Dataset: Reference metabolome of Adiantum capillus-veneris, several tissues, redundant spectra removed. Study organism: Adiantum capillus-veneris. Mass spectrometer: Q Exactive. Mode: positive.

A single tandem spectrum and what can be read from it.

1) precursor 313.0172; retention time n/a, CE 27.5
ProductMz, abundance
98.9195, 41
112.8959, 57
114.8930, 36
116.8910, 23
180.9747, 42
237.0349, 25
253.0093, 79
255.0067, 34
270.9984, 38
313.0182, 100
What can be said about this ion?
Unknown.
